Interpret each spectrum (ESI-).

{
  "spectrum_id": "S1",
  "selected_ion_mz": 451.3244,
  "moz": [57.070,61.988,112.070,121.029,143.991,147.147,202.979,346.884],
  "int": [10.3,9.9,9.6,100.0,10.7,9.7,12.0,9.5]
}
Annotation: Not annotated. tR 1397 s. CE 30.

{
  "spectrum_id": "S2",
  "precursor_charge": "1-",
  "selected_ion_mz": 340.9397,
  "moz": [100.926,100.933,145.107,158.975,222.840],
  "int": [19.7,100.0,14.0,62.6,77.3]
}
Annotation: Unknown. tR 1400 s. CE 30.

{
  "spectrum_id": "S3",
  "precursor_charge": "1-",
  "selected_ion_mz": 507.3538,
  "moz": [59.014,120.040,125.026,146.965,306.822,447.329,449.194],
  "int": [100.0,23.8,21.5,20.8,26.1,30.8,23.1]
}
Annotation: Unknown. tR 1401 s. CE 30.

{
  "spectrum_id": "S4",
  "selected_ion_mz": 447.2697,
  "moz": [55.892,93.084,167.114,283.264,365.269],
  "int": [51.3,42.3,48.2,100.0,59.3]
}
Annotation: Not annotated. tR 1402 s. CE 30.

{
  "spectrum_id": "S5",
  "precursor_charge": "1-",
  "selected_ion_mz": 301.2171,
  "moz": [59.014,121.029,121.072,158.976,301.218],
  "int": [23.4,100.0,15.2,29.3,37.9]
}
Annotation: Ion formula C20H29O2-; adduct and structure open. (p = 0.99). tR 1404 s. CE 30.
Peaks:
- 59.014 C2H3O2-
- 121.029 C7H5O2-
- 301.218 C20H29O2- (precursor)

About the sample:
Mass spectrometer: Thermo Orbitrap ID-X Tribrid
Run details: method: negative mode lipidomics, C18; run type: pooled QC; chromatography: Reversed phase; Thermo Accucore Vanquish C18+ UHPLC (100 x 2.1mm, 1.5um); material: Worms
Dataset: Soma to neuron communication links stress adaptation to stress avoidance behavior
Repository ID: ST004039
